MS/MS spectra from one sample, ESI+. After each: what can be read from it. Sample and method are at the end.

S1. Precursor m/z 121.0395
m/z 61.9279, 2 / 65.0386, 3 (C5H5+) / 66.0340, 2 (C4H4N+) / 79.0541, 3 / 84.9595, 3 / 91.0540, 3 / 93.0447, 36 (C5H5N2+) / 93.0698, 9 / 95.0487, 2 / 103.0542, 2 / 121.0395, 100 (C6H5N2O+ (precursor))
What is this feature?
Ion formula C6H5N2O+; adduct and structure open. Retention time: 3.9 min.
Ranked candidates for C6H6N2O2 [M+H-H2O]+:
Urocanic acid, O=C(O)C=Cc1cnc[nH]1 30%
other 70%

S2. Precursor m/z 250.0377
m/z 128.0345, 6 (C5H6NO3+) / 140.0162, 6 (C6H6NOS+) / 158.0267, 8 (C6H8NO2S+) / 186.0217, 100 (C7H8NO3S+) / 204.0323, 44 (C7H10NO4S+) / 232.0268, 7 (C8H10NO5S+) / 250.0367, 19 (C8H12NO6S+ (precursor))
Best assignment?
Likely formula C8H11NO6S ([M+H]+, ion C8H12NO6S+). Likely class: Carboxylic acids and derivatives. Retention time: 3.6 min.
Ranked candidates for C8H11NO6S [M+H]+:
2-(2-carboxyethyl)-1,3-thiazolidine-2,4-dicarboxylic acid, O=C(O)CCC1(C(=O)O)NC(C(=O)O)CS1 37%
other 63%

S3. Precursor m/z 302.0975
m/z 84.0443, 10 (C4H6NO+) / 126.0548, 14 (C6H8NO2+) / 139.0498, 4 (C6H7N2O2+) / 167.0444, 8 (C7H7N2O3+) / 169.0599, 4 (C7H9N2O3+) / 173.0561, 5 (C6H9N2O4+) / 181.0604, 13 (C8H9N2O3+) / 209.0350, 5 / 209.0552, 98 (C9H9N2O4+) / 227.0656, 100 (C9H11N2O5+) / 266.0768, 7 (C11H12N3O5+) / 284.0870, 12 (C11H14N3O6+)
What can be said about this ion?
Ion formula C11H16N3O7+; adduct and structure open. Retention time: 3.1 min.

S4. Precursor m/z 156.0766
m/z 82.0649, 12 (C5H8N+) / 84.0443, 20 (C4H6NO+) / 86.0598, 5 (C4H8NO+) / 96.0555, 36 (C4H6N3+) / 110.0600, 8 / 110.0712, 29 (C5H8N3+) / 128.0701, 7 / 138.0660, 100 (C6H8N3O+) / 156.0767, 61 (C6H10N3O2+ (precursor))
Identity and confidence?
Likely formula C6H9N3O2 ([M+H]+, ion C6H10N3O2+). Retention time: 3.5 min.
Ranked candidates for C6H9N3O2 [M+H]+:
3-(2-amino-1H-imidazol-5-yl)propanoic acid, Nc1ncc(CCC(=O)O)[nH]1 22%
other 78%

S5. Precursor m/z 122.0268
m/z 58.9952, 47 (C2H3S+) / 62.9292, 10 / 76.0214, 100 (C2H6NS+) / 79.0542, 18 / 86.9898, 28 (C3H3OS+) / 94.0649, 8 / 95.0604, 5 / 97.0074, 6 / 99.0031, 4 / 105.0003, 28 (C3H5O2S+) / 105.0334, 24
Best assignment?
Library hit: Cysteine; C3H7NO2S; [M+H]+; NC(CS)C(=O)O. Class: Organic acids and derivatives > Carboxylic acids and derivatives. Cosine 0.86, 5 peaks. Retention time: 4.0 min.

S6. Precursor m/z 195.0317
m/z 57.0336, 3 (C3H5O+) / 62.9899, 3 (CH3OS+) / 65.0060, 3 (CH5OS+) / 68.0257, 4 / 69.0335, 15 (C4H5O+) / 81.0007, 3 (CH5O2S+) / 85.0282, 9 (C4H5O2+) / 87.0438, 10 (C4H7O2+) / 97.0284, 4 (C5H5O2+) / 102.0790, 2 / 113.0231, 6 (C5H5O3+) / 135.0112, 3 (C4H7O3S+) / 138.0661, 4 / 151.9856, 3 / 195.0319, 100 (C6H11O5S+ (precursor))
Best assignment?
Ion formula probably C6H11O5S+. Retention time: 3.4 min.

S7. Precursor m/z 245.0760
m/z 70.0651, 100 (C4H8N+) / 84.0443, 38 (C4H6NO+) / 88.0391, 9 (C3H6NO2+) / 100.0755, 5 (C5H10NO+) / 116.0339, 6 (C4H6NO3+) / 134.0446, 71 (C4H8NO4+) / 148.0603, 4 (C5H10NO4+) / 181.0606, 9 (C8H9N2O3+) / 199.0709, 4 (C8H11N2O4+) / 227.0661, 11 (C9H11N2O5+) / 245.0763, 14 (C9H13N2O6+ (precursor))
What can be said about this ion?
Likely formula C9H12N2O6 ([M+H]+, ion C9H13N2O6+). Retention time: 3.1 min.
Ranked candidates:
PyroGlu-Asp, O=C(O)CC(NC(=O)C1CCC(=O)N1)C(=O)O as [M+H]+ 50%
NC(CCC(=O)O)C(=O)NC(CC(=O)O)C(=O)O as [M+H-H2O]+ 4%
other 46%

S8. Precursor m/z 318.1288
m/z 70.0651, 10 (C4H8N+) / 116.0704, 100 (C5H10NO2+) / 129.0657, 5 (C5H9N2O2+) / 157.0606, 6 (C6H9N2O3+) / 175.0710, 11 (C6H11N2O4+) / 203.0662, 6 (C7H11N2O5+) / 227.1019, 28 (C10H15N2O4+) / 300.1186, 8 (C12H18N3O6+)
Annotation?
Likely formula C12H19N3O7 ([M+H]+, ion C12H20N3O7+). Retention time: 4.0 min.

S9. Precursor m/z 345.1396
m/z 52.0580, 4 / 70.0287, 6 (C3H4NO+) / 70.0651, 21 (C4H8N+) / 115.0500, 19 (C4H7N2O2+) / 116.0704, 100 (C5H10NO2+) / 129.0660, 7 (C5H9N2O2+) / 133.0601, 6 (C4H9N2O3+) / 157.0605, 35 (C6H9N2O3+) / 184.0712, 20 (C7H10N3O3+) / 185.0555, 49 (C7H9N2O4+) / 196.0601, 28 (C9H10NO4+) / 202.0818, 13 (C7H12N3O4+) / 230.0768, 96 (C8H12N3O5+) / 255.0966, 5 (C11H15N2O5+) / 310.1027, 22 (C13H16N3O6+) / 327.0858, 7 / 328.1130, 17 (C13H18N3O7+)
What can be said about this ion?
Likely formula C13H20N4O7 ([M+H]+, ion C13H21N4O7+). Likely class: Polypeptides. Retention time: 3.7 min.

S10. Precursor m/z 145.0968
m/z 53.0388, 6 (C4H5+) / 55.0181, 5 (C3H3O+) / 57.0337, 10 (C3H5O+) / 69.0335, 8 (C4H5O+) / 71.0127, 8 (C3H3O2+) / 71.0491, 29 (C4H7O+) / 73.0283, 4 (C3H5O2+) / 81.0334, 12 (C5H5O+) / 83.0126, 38 / 84.9595, 5 / 85.0282, 18 (C4H5O2+) / 86.0314, 5 / 86.0599, 20 (C4H8NO+) / 98.0599, 4 (C5H8NO+) / 99.0439, 100 (C5H7O2+) / 99.0628, 14 / 100.0215, 4 / 101.0231, 15 / 103.0579, 6 / 109.0284, 4 / 115.0385, 6 / 116.9659, 8 / 121.9660, 5 / 127.0388, 43
What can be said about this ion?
Ion formula C6H13N2O2+; adduct and structure open. Retention time: 3.4 min.

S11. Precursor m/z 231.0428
m/z 55.9348, 4 / 60.0808, 7 / 70.0287, 5 (C3H4NO+) / 70.0650, 28 (C4H8N+) / 71.0686, 6 / 84.0444, 6 (C4H6NO+) / 84.0807, 5 (C5H10N+) / 86.0832, 4 / 88.0391, 15 (C3H6NO2+) / 116.0704, 46 (C5H10NO2+) / 130.0496, 10 (C5H8NO3+) / 141.9956, 88 (C5H4NO2S+) / 142.0864, 7 / 143.0892, 9 / 144.0111, 100 (C5H6NO2S+) / 144.0912, 15 / 168.0108, 49 (C7H6NO2S+) / 174.9875, 8 / 185.0378, 9 (C7H9N2O2S+) / 185.0913, 38 / 185.1281, 6 / 189.0058, 5 / 196.0066, 6 (C8H6NO3S+) / 202.9817, 15 / 214.0163, 51 (C8H8NO4S+) / 229.1125, 5 / 231.0445, 49 (C8H11N2O4S+ (precursor))
Annotation?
Likely formula C8H10N2O4S ([M+H]+, ion C8H11N2O4S+). Likely class: Carboxylic acids and derivatives. Retention time: 3.3 min.

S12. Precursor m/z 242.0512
m/z 73.0106, 8 (C3H5S+) / 74.0058, 7 (C2H4NS+) / 110.0711, 15 / 120.0112, 7 (C3H6NO2S+) / 121.0316, 24 (C4H9O2S+) / 153.0037, 100 (C4H9O2S2+) / 156.0763, 29 / 196.0462, 41 (C6H14NO2S2+) / 196.1078, 12 / 225.0244, 91 (C7H13O4S2+) / 242.0508, 48 (C7H16NO4S2+ (precursor))
Which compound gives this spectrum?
Likely formula C7H15NO4S2 ([M+H]+, ion C7H16NO4S2+). Likely class: Carboxylic acids and derivatives. Retention time: 3.1 min.
Ranked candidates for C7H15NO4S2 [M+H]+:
2-amino-3-(3-methylsulfonylpropylsulfanyl)propanoic acid, CS(=O)(=O)CCCSCC(N)C(=O)O (in silico) 13%
other 87%

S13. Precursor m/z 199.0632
m/z 55.0179, 5 (C3H3O+) / 57.0337, 15 (C3H5O+) / 65.0057, 5 (CH5OS+) / 69.0334, 22 (C4H5O+) / 71.0126, 9 (C3H3O2+) / 71.0491, 35 (C4H7O+) / 73.0282, 4 (C3H5O2+) / 74.0963, 75 / 81.0335, 35 (C5H5O+) / 82.0413, 5 / 92.9118, 3 / 99.0439, 81 (C5H7O2+) / 100.0755, 22 / 117.0544, 33 (C5H9O3+) / 135.0646, 12 (C5H11O4+) / 153.0656, 4 / 156.9972, 5 / 163.0412, 9 (C6H11O3S+) / 171.0878, 4 / 175.9714, 3 / 181.0525, 34 (C6H13O4S+) / 181.0696, 6 / 181.0972, 4 / 199.0630, 100 (C6H15O5S+ (precursor))
Best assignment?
Ion formula C6H15O5S+; adduct and structure open. This ion alone may not settle the call. Retention time: 3.7 min.

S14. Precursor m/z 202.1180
m/z 67.0424, 1 / 70.0651, 9 (C4H8N+) / 71.0492, 2 (C4H7O+) / 71.0603, 7 (C3H7N2+) / 72.0443, 1 (C3H6NO+) / 72.9371, 1 / 86.0598, 1 (C4H8NO+) / 88.0757, 2 (C4H10NO+) / 88.0871, 1 (C3H10N3+) / 88.9666, 1 / 89.0708, 1 (C3H9N2O+) / 111.9835, 1 / 114.0548, 6 (C5H8NO2+) / 115.0389, 2 (C5H7O3+) / 132.0654, 12 (C5H10NO3+) / 138.0533, 1 / 139.0499, 1 (C6H7N2O2+) / 140.1183, 3 (C7H14N3+) / 142.0854, 1 (C7H12NO2+) / 156.1126, 2 (C7H14N3O+) / 158.1284, 2 (C7H16N3O+) / 174.0918, 1 / 184.1078, 17 (C8H14N3O2+) / 202.1186, 100 (C8H16N3O3+ (precursor))
Which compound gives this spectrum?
Likely formula C8H15N3O3 ([M+H]+, ion C8H16N3O3+). Retention time: 3.1 min.
Ranked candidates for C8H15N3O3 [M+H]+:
2-Oxo-5-(3,3-dimethylguanidine-1-yl)pentanoic acid, CN(C)C(N)=NCCCC(=O)C(=O)O 20%
5-(3,3'-dimethylguanidino)-2-oxopentanoate, CN=C(NC)NCCCC(=O)C(=O)O 9%
other 71%

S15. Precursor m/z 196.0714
m/z 121.0394, 100 (C6H5N2O+) / 122.0268, 6 / 150.0547, 10 / 178.0492, 9
Best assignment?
Likely formula C8H9N3O3 ([M+H]+, ion C8H10N3O3+). Likely class: Carboxylic acids and derivatives. Retention time: 4.0 min.
Ranked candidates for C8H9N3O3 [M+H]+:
O=C(O)CNC(=O)C=Cc1cnc[nH]1 (in silico) 17%
other 83%

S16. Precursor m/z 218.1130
m/z 60.0447, 7 (C2H6NO+) / 70.0652, 37 (C4H8N+) / 113.0707, 19 (C5H9N2O+) / 114.0549, 56 (C5H8NO2+) / 115.0865, 24 (C5H11N2O+) / 116.0703, 4 / 155.0815, 7 (C7H11N2O2+) / 157.0970, 7 (C7H13N2O2+) / 159.0762, 100 (C6H11N2O3+ (*C(CCCNC(N)=O)C(=O)O)) / 183.0760, 15 (C8H11N2O3+) / 201.0868, 54 (C8H13N2O4+)
Identity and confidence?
Putatively Acetylcitrulline (C8H15N3O4, [M+H]+): CC(=O)NC(CCCNC(N)=O)C(=O)O Regioisomers cannot be ruled out by MS2. Compound class: Organic acids and derivatives / Carboxylic acids and derivatives. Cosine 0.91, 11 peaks. Retention time: 3.8 min.

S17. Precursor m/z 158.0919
m/z 55.9347, 1 / 58.0654, 2 (C3H8N+) / 70.0651, 11 (C4H8N+) / 71.0493, 1 (C4H7O+) / 84.0806, 2 (C5H10N+) / 95.0492, 1 / 97.0076, 3 / 98.0599, 3 (C5H8NO+) / 106.9920, 3 / 110.0600, 1 / 111.9682, 2 / 112.0756, 4 / 112.0868, 25 (C5H10N3+) / 112.1121, 10 / 115.0865, 2 (C5H11N2O+) / 116.0704, 2 (C5H10NO2+) / 125.0022, 10 / 129.9791, 2 / 140.0057, 1 / 140.0159, 1 / 140.0709, 3 / 140.1066, 1 / 141.0658, 2 (C6H9N2O2+) / 158.0925, 100 (C6H12N3O2+ (precursor))
Identity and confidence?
Likely formula C6H11N3O2 ([M+H]+, ion C6H12N3O2+). Retention time: 3.5 min.
Ranked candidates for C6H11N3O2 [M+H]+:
NC1=NCCCC(C(=O)O)N1 24%
other 76%

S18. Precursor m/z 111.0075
m/z 55.0181, 11 (C3H3O+) / 55.0545, 7 / 68.9971, 100 (C3HO2+) / 83.0490, 8 / 111.0075, 8 (C5H3O3+ (precursor))
Which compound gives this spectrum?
Ion formula C5H3O3+; adduct and structure open. May be an in-source fragment. Retention time: 3.9 min.

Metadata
Organism or sample type: Homo sapiens
This injection: treatment: nonsmokers; material: urine; method: LC-MS/MS positive, data-dependent MS2 setting IE2
Dataset: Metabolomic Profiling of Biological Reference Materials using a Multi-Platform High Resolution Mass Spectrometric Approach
